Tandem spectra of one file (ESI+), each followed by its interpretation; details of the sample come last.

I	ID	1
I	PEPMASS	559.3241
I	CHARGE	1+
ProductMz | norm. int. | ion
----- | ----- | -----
57.0703 | 9.2 | C4H9+
82.1028 | 4.8 | 
271.1655 | 8.8 | 
289.1772 | 18.5 | C16H26NaO3+
397.2328 | 6.4 | 
415.2454 | 100.0 | C23H36NaO5+
499.3017 | 19.2 | C28H44NaO6+
535.8036 | 7.8 | 
559.3264 | 10.7 | precursor
Annotation: C30H48NaO8+; most likely C30H48O8 as [M+Na]+. No structure assigned. Estimated probability 0.98. Retention time: 485 s.

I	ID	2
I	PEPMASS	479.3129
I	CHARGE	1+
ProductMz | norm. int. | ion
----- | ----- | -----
126.1347 | 5.2 | 
154.9290 | 5.3 | 
222.8464 | 5.6 | 
233.1900 | 100.0 | C16H25O+
247.1301 | 32.1 | C13H20NaO3+
255.1708 | 9.6 | 
479.3148 | 49.0 | precursor
Annotation: Composition C29H44NaO4+; not identified further. This ion alone may not settle the call. Estimated probability 0.91. Retention time: 486 s.

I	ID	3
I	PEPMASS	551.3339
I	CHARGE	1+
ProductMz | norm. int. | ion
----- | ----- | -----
57.0704 | 31.9 | C4H9+
83.0103 | 2.3 | 
175.0756 | 9.5 | C11H11O2+
176.1029 | 2.3 | 
231.1372 | 9.1 | C15H19O2+
287.2004 | 23.8 | C19H27O2+
343.2629 | 100.0 | C23H35O2+
365.2454 | 20.9 | C23H34NaO2+
385.2738 | 30.9 | C25H37O3+
425.2658 | 70.7 | C25H38NaO4+
491.3111 | 2.1 | 
544.1594 | 2.1 | 
551.3336 | 42.7 | precursor
Annotation: C32H48NaO6+; most likely C32H48O6 as [M+Na]+. No structure assigned. Estimated probability 0.96. Retention time: 492 s.

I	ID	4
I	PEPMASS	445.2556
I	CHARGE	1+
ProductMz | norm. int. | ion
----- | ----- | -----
57.0704 | 88.8 | C4H9+
69.0701 | 4.0 | C5H9+
93.9738 | 4.1 | 
127.0750 | 10.7 | C7H11O2+
149.0579 | 6.7 | C7H10NaO2+
151.1114 | 5.4 | C10H15O+
179.1065 | 17.2 | C11H15O2+
220.1008 | 4.7 | 
259.1670 | 29.4 | C15H24NaO2+
261.1837 | 7.1 | 
279.1954 | 11.4 | C17H27O3+
301.1817 | 6.5 | 
357.1694 | 8.7 | 
385.2347 | 82.8 | C22H34NaO4+
445.2563 | 100.0 | precursor
Annotation: C24H38NaO6+; most likely C24H38O6 as [M+Na]+. No structure assigned. Estimated probability 0.99. Retention time: 495 s.

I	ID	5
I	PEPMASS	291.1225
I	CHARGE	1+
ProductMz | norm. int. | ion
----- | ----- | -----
57.0703 | 11.8 | C4H9+
93.0699 | 5.9 | C7H9+
107.0492 | 8.5 | C7H7O+
111.0805 | 18.9 | C7H11O+
135.0439 | 21.8 | C8H7O2+
139.0755 | 11.4 | C8H11O2+
165.0908 | 8.2 | C10H13O2+
171.1166 | 10.0 | C13H15+
189.0545 | 11.6 | C11H9O3+
189.1270 | 15.7 | C13H17O+
199.1117 | 18.8 | C14H15O+
207.0654 | 8.6 | C11H11O4+
217.1222 | 39.6 | C14H17O2+
227.1068 | 13.4 | C15H15O2+
245.1171 | 100.0 | C15H17O3+
263.1276 | 46.9 | C15H19O4+
273.1118 | 28.6 | C16H17O4+
291.1223 | 53.0 | precursor
Annotation: Composition C16H19O5+; not identified further. Estimated probability 1.00. Retention time: 499 s.

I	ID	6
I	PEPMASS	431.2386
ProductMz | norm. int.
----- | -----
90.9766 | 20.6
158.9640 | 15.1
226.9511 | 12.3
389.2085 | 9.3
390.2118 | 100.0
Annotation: Not annotated. Retention time: 502 s.

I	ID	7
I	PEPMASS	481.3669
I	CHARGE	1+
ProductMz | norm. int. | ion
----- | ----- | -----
57.0703 | 19.2 | C4H9+
107.0491 | 3.1 | 
135.0439 | 6.5 | C8H7O2+
135.0802 | 36.8 | C9H11O+
163.0752 | 14.0 | C10H11O2+
177.1272 | 2.1 | 
191.1428 | 11.7 | C13H19O+
233.1535 | 10.1 | C15H21O2+
257.1169 | 26.5 | C16H17O3+
313.1795 | 18.1 | C20H25O3+
369.2420 | 100.0 | C24H33O3+
425.3045 | 54.7 | C28H41O3+
Annotation: Tentative composition C32H49O3+. Estimated probability 0.69. Retention time: 532 s.

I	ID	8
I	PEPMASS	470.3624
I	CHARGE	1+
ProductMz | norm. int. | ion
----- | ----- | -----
57.0703 | 26.2 | C4H9+
187.0751 | 45.3 | C12H11O2+
229.0858 | 97.0 | C14H13O3+
243.1380 | 19.0 | C16H19O2+
285.1482 | 100.0 | C18H21O3+
299.1994 | 7.7 | 
341.2108 | 36.8 | C22H29O3+
397.2741 | 3.3 | 
Annotation: C30H48NO3+; most likely C30H44O3 as [M+NH4]+. No structure assigned. Estimated probability 0.92. Retention time: 536 s.

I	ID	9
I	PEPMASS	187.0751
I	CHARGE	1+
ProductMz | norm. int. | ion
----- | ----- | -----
141.0692 | 20.2 | C11H9+
147.8857 | 4.2 | 
159.0801 | 6.9 | C11H11O+
169.0648 | 70.9 | C12H9O+
187.0752 | 100.0 | precursor
Annotation: C12H11O2+; most likely C12H10O2 as [M+H]+. No structure assigned. Estimated probability 0.96. Retention time: 537 s.
Chance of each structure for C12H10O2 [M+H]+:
  4-Phenoxyphenol, Oc1ccc(Oc2ccccc2)cc1 (0.36)
  2,2'-Biphenol, Oc1ccccc1-c1ccccc1O (0.03)
  none of these (0.61)

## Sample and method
Source given for the study: environmental samples
Mass spectrometer: Q Exactive
Preparation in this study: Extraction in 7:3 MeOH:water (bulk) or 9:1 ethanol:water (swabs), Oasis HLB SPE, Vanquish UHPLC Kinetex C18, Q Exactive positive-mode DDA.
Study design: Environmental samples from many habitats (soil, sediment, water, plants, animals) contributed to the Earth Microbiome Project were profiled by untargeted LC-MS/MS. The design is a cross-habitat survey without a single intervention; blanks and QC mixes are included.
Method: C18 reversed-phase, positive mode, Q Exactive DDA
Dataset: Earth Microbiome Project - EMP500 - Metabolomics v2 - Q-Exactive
